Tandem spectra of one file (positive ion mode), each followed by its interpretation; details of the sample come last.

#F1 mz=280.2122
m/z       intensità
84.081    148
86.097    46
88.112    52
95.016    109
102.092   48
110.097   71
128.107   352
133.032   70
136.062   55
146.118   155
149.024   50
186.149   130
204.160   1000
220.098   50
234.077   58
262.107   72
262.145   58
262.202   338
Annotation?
No annotation. RT 1.7 min.

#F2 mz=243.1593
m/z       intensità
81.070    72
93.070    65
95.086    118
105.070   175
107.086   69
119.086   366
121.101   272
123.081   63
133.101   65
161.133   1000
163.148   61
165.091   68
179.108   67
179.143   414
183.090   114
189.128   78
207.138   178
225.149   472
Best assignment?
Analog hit: Dodecanedioic acid | O=C(O)CCCCCCCCCCC(=O)O | [M+H]+ | delta +12.0000 | +C. (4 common, 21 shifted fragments) Ion C13H23O4+, neutral C13H22O4. The scaffold is a hypothesis. RT 4.8 min.
Peak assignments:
  81.070 = C6H9+ (loss of C7H14O4)
  93.070 = C7H9+ (loss of C6H14O4)
  95.086 = C7H11+ (loss of C6H12O4)
  105.070 = C8H9+ (loss of C5H14O4)
  107.086 = C8H11+ (loss of C5H12O4)
  119.086 = C9H11+ (loss of C4H12O4)
  121.101 = C9H13+ (loss of C4H10O4)
  123.081 = C8H11O+ (loss of C5H12O3)
  161.133 = C12H17+ (loss of CH6O4)
  179.143 = C12H19O+ (loss of CH2O2 + H2O)
  189.128 = C13H17O+ (loss of 3 H2O)
  207.138 = C13H19O2+ (loss of 2 H2O)
  225.149 = C13H21O3+ (loss of H2O)

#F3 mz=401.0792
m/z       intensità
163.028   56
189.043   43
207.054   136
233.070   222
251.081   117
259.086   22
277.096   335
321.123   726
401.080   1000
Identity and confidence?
No confident match or formula. RT 2.4 min.

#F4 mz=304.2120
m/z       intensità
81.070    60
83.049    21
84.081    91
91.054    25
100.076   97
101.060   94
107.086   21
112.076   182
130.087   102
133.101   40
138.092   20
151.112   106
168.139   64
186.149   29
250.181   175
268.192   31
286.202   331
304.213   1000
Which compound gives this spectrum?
C15H30NO5+; most likely C15H29NO5 as [M+H]+. No structure assigned. Confidence 0.97. RT 4.2 min.
Peak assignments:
  81.070 = C6H9+
  83.049 = C5H7O+
  84.081 = C5H10N+
  91.054 = C7H7+
  100.076 = C5H10NO+
  101.060 = C5H9O2+
  107.086 = C8H11+ (loss of C7H19NO5)
  112.076 = C6H10NO+ (loss of C9H20O4)
  130.087 = C6H12NO2+ (loss of C9H18O3)
  138.092 = C8H12NO+ (loss of C7H18O4)
  151.112 = C10H15O+ (loss of C5H15NO4)
  168.139 = C10H18NO+ (loss of C5H12O4)
  186.149 = C10H20NO2+ (loss of C5H10O3)
  250.181 = C15H24NO2+ (loss of 3 H2O)
  268.192 = C15H26NO3+ (loss of 2 H2O)
  286.202 = C15H28NO4+ (loss of H2O)
  304.213 = C15H30NO5+ (precursor)

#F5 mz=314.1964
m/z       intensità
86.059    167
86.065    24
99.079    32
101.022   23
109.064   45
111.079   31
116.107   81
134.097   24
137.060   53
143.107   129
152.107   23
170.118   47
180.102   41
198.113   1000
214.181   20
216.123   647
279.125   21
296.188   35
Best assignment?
The ion is C16H28NO5+. Confidence 0.99. RT 6.2 min.
Peak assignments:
  116.107 = C6H14NO+ (loss of C10H14O4)
  137.060 = C8H9O2+ (loss of C8H19NO3)
  143.107 = C8H15O2+ (loss of C8H13NO3)
  170.118 = C9H16NO2+ (loss of C7H12O3)
  180.102 = C10H14NO2+ (loss of C6H14O3)
  198.113 = C10H16NO3+ (loss of C6H12O2)
  216.123 = C10H18NO4+ (loss of C6H10O)

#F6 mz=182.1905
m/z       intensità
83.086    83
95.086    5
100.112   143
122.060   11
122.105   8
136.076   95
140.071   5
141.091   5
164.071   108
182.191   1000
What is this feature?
The ion is C12H24N+. Confidence 0.96. RT 5.0 min.
Peak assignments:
  83.086 = C6H11+ (loss of C6H13N)
  100.112 = C6H14N+ (loss of C6H10)
  182.191 = C12H24N+ (precursor)

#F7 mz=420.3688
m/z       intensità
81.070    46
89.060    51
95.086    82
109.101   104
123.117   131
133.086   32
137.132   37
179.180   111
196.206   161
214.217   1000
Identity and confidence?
Best ion formula, uncertain: C23H50NO5+. Confidence 0.64. RT 4.6 min.
Peak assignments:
  81.070 = C6H9+
  95.086 = C7H11+
  109.101 = C8H13+
  123.117 = C9H15+
  179.180 = C13H23+
  196.206 = C13H26N+
  214.217 = C13H28NO+

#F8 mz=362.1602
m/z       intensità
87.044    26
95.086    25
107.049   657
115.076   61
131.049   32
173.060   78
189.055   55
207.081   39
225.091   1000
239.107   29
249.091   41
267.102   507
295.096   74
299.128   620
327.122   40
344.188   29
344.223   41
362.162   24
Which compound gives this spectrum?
C19H24NO6+; most likely C19H20O6 as [M+NH4]+. No structure assigned. Confidence 0.99. RT 6.7 min.
Peak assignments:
  107.049 = C7H7O+
  115.076 = C6H11O2+
  173.060 = C11H9O2+ (loss of C8H15NO4)
  189.055 = C11H9O3+ (loss of C8H15NO3)
  225.091 = C15H13O2+ (loss of C4H11NO4)
  249.091 = C17H13O2+ (loss of C2H11NO4)
  267.102 = C17H15O3+ (loss of C2H9NO3)
  299.128 = C18H19O4+ (loss of CH5NO2)
  362.162 = C19H24NO6+ (precursor)

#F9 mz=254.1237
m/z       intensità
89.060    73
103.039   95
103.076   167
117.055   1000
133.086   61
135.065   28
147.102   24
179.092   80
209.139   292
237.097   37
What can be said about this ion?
C9H20NO7+; most likely C9H16O7 as [M+NH4]+. No structure assigned. Confidence 0.99. RT 2.8 min.
Peak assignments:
  89.060 = C4H9O2+ (loss of C5H11NO5)
  103.039 = C4H7O3+ (loss of C5H13NO4)
  103.076 = C5H11O2+ (loss of C4H9NO5)
  117.055 = C5H9O3+ (loss of C4H11NO4)
  179.092 = C7H15O5+ (loss of C2H5NO2)

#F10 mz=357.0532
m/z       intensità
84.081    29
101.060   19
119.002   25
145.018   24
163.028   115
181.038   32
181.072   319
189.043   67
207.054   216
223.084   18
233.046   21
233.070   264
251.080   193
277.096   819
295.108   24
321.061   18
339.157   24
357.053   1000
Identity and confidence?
No annotation. RT 1.9 min.

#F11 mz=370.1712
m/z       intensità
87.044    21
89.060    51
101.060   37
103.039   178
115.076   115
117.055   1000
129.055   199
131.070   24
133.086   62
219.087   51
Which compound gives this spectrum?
C14H28NO10+; most likely C14H24O10 as [M+NH4]+. No structure assigned. Class: Carboxylic acids and derivatives. Confidence 0.96. RT 5.3 min.
Peak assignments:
  89.060 = C4H9O2+
  103.039 = C4H7O3+
  115.076 = C6H11O2+
  117.055 = C5H9O3+
  129.055 = C6H9O3+
  219.087 = C9H15O6+ (loss of C5H13NO4)

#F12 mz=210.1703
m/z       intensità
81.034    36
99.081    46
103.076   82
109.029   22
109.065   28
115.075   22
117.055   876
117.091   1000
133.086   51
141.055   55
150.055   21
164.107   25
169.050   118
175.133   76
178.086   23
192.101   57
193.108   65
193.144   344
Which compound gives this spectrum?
C9H24NO4+; most likely C9H20O4 as [M+NH4]+. No structure assigned. Class: Organooxygen compounds. Confidence 0.91. RT 3.5 min.
Peak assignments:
  99.081 = C6H11O+ (loss of C3H13NO3)
  103.076 = C5H11O2+ (loss of C4H13NO2)
  117.091 = C6H13O2+ (loss of C3H11NO2)
  175.133 = C9H19O3+ (loss of H2O + NH3)
  193.144 = C9H21O4+ (loss of NH3)

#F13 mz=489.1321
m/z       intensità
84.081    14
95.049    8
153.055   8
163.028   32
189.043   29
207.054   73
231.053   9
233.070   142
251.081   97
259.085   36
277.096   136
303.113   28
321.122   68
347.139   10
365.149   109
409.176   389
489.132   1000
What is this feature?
No annotation. RT 3.2 min.

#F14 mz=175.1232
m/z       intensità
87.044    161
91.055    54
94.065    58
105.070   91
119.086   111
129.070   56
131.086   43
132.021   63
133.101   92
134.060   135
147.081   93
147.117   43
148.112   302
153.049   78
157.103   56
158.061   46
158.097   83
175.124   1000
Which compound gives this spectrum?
The ion is C11H15N2+. Confidence 0.99. RT 3.8 min.
Peak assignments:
  91.055 = C7H7+ (loss of C4H8N2)
  94.065 = C6H8N+ (loss of C5H7N)
  105.070 = C8H9+ (loss of C3H6N2)
  119.086 = C9H11+ (loss of C2H4N2)
  129.070 = C10H9+ (loss of CH6N2)
  131.086 = C10H11+ (loss of CH4N2)
  148.112 = C10H14N+ (loss of HCN)
  158.097 = C11H12N+ (loss of NH3)
  175.124 = C11H15N2+ (precursor)

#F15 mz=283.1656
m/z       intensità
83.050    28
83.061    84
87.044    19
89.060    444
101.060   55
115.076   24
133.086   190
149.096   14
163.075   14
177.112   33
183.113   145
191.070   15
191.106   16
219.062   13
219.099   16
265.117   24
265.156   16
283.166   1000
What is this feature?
Best ion formula, uncertain: C14H23N2O4+. Confidence 0.58. RT 2.7 min.
Peak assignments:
  83.050 = C5H7O+
  83.061 = C4H7N2+
  87.044 = C4H7O2+ (loss of C10H16N2O2)
  101.060 = C5H9O2+ (loss of C9H14N2O2)
  115.076 = C6H11O2+ (loss of C8H12N2O2)
  183.113 = C9H15N2O2+ (loss of C5H8O2)
  283.166 = C14H23N2O4+ (precursor)

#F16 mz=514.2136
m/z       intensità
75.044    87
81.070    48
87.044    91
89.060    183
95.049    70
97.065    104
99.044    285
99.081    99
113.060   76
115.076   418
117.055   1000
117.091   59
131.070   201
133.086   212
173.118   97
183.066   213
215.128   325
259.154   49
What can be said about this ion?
C20H36NO14+; most likely C20H32O14 as [M+NH4]+. No structure assigned. Confidence 0.84. RT 6.6 min.
Peak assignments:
  75.044 = C3H7O2+
  81.070 = C6H9+
  87.044 = C4H7O2+
  89.060 = C4H9O2+
  95.049 = C6H7O+
  97.065 = C6H9O+
  99.044 = C5H7O2+
  99.081 = C6H11O+
  113.060 = C6H9O2+
  115.076 = C6H11O2+
  117.055 = C5H9O3+
  117.091 = C6H13O2+
  131.070 = C6H11O3+
  173.118 = C9H17O3+
  183.066 = C9H11O4+
  215.128 = C11H19O4+
  259.154 = C13H23O5+

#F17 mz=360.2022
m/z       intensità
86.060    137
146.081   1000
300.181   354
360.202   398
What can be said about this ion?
The ion is C17H30NO7+. Confidence 0.95. RT 5.4 min.
Peak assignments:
  86.060 = C4H8NO+
  146.081 = C6H12NO3+
  300.181 = C15H26NO5+ (loss of C2H4O2)
  360.202 = C17H30NO7+ (precursor)

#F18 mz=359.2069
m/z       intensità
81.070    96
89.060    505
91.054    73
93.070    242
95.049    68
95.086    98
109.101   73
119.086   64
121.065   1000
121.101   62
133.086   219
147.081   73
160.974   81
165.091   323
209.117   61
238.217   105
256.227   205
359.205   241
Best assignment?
C18H31O7+; most likely C18H30O7 as [M+H]+. No structure assigned. Confidence 0.95. RT 6.6 min.
Peak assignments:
  81.070 = C6H9+
  89.060 = C4H9O2+
  91.054 = C7H7+
  93.070 = C7H9+
  95.049 = C6H7O+
  95.086 = C7H11+
  109.101 = C8H13+
  119.086 = C9H11+
  121.065 = C8H9O+
  121.101 = C9H13+
  147.081 = C10H11O+
  165.091 = C10H13O2+ (loss of C8H18O5)
  209.117 = C12H17O3+ (loss of C6H14O4)
  359.205 = C18H31O7+ (precursor)
Ranked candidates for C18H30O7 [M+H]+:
  0.44 OCCOCCOCCOCCOCCOCCOc1ccccc1
  0.03 O=C1CCC2C1CC1OCCOCCOCCOCCOCCOC12
  0.53 not listed

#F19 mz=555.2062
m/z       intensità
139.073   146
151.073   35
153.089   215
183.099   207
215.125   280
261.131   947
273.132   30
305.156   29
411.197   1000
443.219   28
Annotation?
No confident match or formula. RT 1.8 min.

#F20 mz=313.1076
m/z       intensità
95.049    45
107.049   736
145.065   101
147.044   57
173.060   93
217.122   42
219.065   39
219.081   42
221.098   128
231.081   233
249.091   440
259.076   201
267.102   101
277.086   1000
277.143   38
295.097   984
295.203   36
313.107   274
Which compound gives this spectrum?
The ion is C18H17O5+. Confidence 1.00. RT 5.7 min.
Peak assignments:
  95.049 = C6H7O+
  107.049 = C7H7O+
  145.065 = C10H9O+ (loss of C8H8O4)
  147.044 = C9H7O2+ (loss of C9H10O3)
  173.060 = C11H9O2+ (loss of C7H8O3)
  219.081 = C16H11O+ (loss of C2H6O4)
  231.081 = C17H11O+ (loss of CH6O4)
  249.091 = C17H13O2+ (loss of CH2O2 + H2O)
  259.076 = C18H11O2+ (loss of 3 H2O)
  267.102 = C17H15O3+ (loss of CH2O2)
  277.086 = C18H13O3+ (loss of 2 H2O)
  295.097 = C18H15O4+ (loss of H2O)
  313.107 = C18H17O5+ (precursor)

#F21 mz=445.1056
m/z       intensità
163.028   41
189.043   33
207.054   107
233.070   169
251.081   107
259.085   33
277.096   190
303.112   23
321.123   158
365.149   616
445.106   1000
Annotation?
Unknown. RT 2.8 min.

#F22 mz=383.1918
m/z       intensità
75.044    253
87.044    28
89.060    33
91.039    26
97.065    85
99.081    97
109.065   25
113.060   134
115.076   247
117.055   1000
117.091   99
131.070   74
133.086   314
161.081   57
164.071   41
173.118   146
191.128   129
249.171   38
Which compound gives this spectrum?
C16H31O10+; most likely C16H30O10 as [M+H]+. No structure assigned. Confidence 0.93. RT 5.0 min.
Peak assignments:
  75.044 = C3H7O2+
  97.065 = C6H9O+
  99.081 = C6H11O+
  113.060 = C6H9O2+
  115.076 = C6H11O2+
  117.055 = C5H9O3+
  117.091 = C6H13O2+
  131.070 = C6H11O3+
  161.081 = C7H13O4+
  173.118 = C9H17O3+
  191.128 = C9H19O4+ (loss of C7H12O6)

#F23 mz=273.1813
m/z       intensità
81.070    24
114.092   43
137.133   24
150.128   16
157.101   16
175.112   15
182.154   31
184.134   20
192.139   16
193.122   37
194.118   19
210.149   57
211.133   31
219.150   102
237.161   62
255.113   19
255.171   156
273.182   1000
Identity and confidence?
C13H25N2O4+; most likely C13H24N2O4 as [M+H]+. No structure assigned. Confidence 0.86. RT 3.8 min.
Peak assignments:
  81.070 = C6H9+ (loss of C7H16N2O4)
  114.092 = C6H12NO+ (loss of C7H13NO3)
  137.133 = C10H17+ (loss of C3H8N2O4)
  150.128 = C10H16N+ (loss of C3H9NO4)
  157.101 = C12H13+ (loss of CH12N2O4)
  175.112 = C12H15O+ (loss of CH10N2O3)
  182.154 = C11H20NO+ (loss of C2H5NO3)
  184.134 = C10H18NO2+ (loss of C3H7NO2)
  192.139 = C12H18NO+ (loss of CH7NO3)
  193.122 = C12H17O2+ (loss of CH8N2O2)
  194.118 = C11H16NO2+ (loss of C2H9NO2)
  210.149 = C12H20NO2+ (loss of CH5NO2)
  211.133 = C12H19O3+ (loss of CH6N2O)
  219.150 = C13H19N2O+ (loss of 3 H2O)
  237.161 = C13H21N2O2+ (loss of 2 H2O)
  255.171 = C13H23N2O3+ (loss of H2O)
  273.182 = C13H25N2O4+ (precursor)

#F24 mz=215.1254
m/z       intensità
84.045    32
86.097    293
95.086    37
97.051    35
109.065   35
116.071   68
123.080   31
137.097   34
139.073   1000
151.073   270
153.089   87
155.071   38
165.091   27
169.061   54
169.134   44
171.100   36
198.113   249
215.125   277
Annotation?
C7H15N6O2+; most likely C7H14N6O2 as [M+H]+. No structure assigned. Confidence 0.92. RT 2.0 min.
Ranked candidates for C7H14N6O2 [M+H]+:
  0.30 2-N,2-N-bis(methoxymethyl)-1,3,5-triazine-2,4,6-triamine, COCN(COC)c1nc(N)nc(N)n1
  0.30 2-N,4-N-bis(methoxymethyl)-1,3,5-triazine-2,4,6-triamine, COCNc1nc(N)nc(NCOC)n1
  0.40 not listed

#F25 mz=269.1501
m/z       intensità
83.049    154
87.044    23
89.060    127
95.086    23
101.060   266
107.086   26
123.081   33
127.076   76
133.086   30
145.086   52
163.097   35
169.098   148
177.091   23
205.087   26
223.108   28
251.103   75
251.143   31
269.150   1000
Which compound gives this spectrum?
Best ion formula, uncertain: C13H21N2O4+. Confidence 0.82. RT 2.0 min.
Peak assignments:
  83.049 = C5H7O+ (loss of C8H14N2O3)
  87.044 = C4H7O2+ (loss of C9H14N2O2)
  89.060 = C4H9O2+ (loss of C9H12N2O2)
  95.086 = C7H11+ (loss of C6H10N2O4)
  101.060 = C5H9O2+ (loss of C8H12N2O2)
  107.086 = C8H11+ (loss of C5H10N2O4)
  123.081 = C8H11O+ (loss of C5H10N2O3)
  127.076 = C7H11O2+ (loss of C6H10N2O2)
  145.086 = C7H13O3+ (loss of C6H8N2O)
  163.097 = C7H15O4+ (loss of C6H6N2)
  169.098 = C8H13N2O2+ (loss of C5H8O2)
  177.091 = C11H13O2+ (loss of C2H8N2O2)
  205.087 = C12H13O3+ (loss of CH8N2O)
  223.108 = C11H15N2O3+ (loss of C2H6O)
  269.150 = C13H21N2O4+ (precursor)

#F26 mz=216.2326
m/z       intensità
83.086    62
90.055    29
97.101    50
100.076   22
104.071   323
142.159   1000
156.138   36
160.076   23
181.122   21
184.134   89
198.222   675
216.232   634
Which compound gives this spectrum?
C13H30NO+; most likely C13H29NO as [M+H]+. No structure assigned. Confidence 0.94. RT 6.0 min.
Peak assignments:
  83.086 = C6H11+ (loss of C7H19NO)
  97.101 = C7H13+ (loss of C6H17NO)
  142.159 = C9H20N+ (loss of C4H10O)
  198.222 = C13H28N+ (loss of H2O)
  216.232 = C13H30NO+ (precursor)

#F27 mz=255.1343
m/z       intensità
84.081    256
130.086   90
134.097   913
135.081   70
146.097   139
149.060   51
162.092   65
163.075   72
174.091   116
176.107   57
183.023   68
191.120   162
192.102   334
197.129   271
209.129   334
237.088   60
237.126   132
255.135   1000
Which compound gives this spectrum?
C12H19N2O4+; most likely C12H18N2O4 as [M+H]+. No structure assigned. Confidence 0.95. RT 2.6 min.
Peak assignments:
  84.081 = C5H10N+ (loss of C7H9NO4)
  130.086 = C6H12NO2+ (loss of C6H7NO2)
  134.097 = C9H12N+ (loss of C3H7NO4)
  135.081 = C9H11O+ (loss of C3H8N2O3)
  146.097 = C10H12N+ (loss of C2H7NO4)
  149.060 = C9H9O2+ (loss of C3H10N2O2)
  162.092 = C10H12NO+ (loss of C2H7NO3)
  163.075 = C10H11O2+ (loss of C2H8N2O2)
  174.091 = C11H12NO+ (loss of CH7NO3)
  176.107 = C11H14NO+ (loss of CH5NO3)
  192.102 = C11H14NO2+ (loss of CH5NO2)
  197.129 = C10H17N2O2+ (loss of C2H2O2)
  209.129 = C11H17N2O2+ (loss of CH2O2)
  255.135 = C12H19N2O4+ (precursor)
Ranked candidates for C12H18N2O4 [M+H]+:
  0.09 pyrraline, NC(CCCCn1c(C=O)ccc1CO)C(=O)O
  0.05 NC(CCCCn1cccc1C(=O)CO)C(=O)O (in silico)
  0.86 not listed

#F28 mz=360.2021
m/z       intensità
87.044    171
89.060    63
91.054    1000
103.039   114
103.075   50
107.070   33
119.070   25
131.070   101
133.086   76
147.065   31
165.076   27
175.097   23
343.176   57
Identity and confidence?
C17H30NO7+; most likely C17H26O7 as [M+NH4]+. No structure assigned. Confidence 0.98. RT 6.5 min.
Peak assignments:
  87.044 = C4H7O2+
  89.060 = C4H9O2+
  91.054 = C7H7+
  103.039 = C4H7O3+
  103.075 = C5H11O2+
  131.070 = C6H11O3+
  343.176 = C17H27O7+ (loss of NH3)
Ranked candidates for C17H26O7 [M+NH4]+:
  0.11 O=C(COCCOCCOCCOCCO)OCc1ccccc1
  0.08 O=C(O)COCCOCCOCCOCCOCc1ccccc1
  0.81 not listed

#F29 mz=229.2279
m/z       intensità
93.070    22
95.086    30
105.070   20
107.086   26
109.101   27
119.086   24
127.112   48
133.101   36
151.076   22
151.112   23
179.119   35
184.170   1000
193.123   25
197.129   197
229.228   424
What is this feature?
C13H29N2O+; most likely C13H28N2O as [M+H]+. No structure assigned. Confidence 0.96. RT 5.7 min.
Peak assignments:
  127.112 = C8H15O+ (loss of C5H14N2)
  184.170 = C11H22NO+ (loss of C2H7N)
  229.228 = C13H29N2O+ (precursor)
Ranked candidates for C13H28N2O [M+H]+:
  0.50 N-[3-(dimethylamino)propyl]octanamide, CCCCCCCC(=O)NCCCN(C)C
  0.50 not listed

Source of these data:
Source given for the study: environmental samples
Acquired on: Q Exactive
Sample: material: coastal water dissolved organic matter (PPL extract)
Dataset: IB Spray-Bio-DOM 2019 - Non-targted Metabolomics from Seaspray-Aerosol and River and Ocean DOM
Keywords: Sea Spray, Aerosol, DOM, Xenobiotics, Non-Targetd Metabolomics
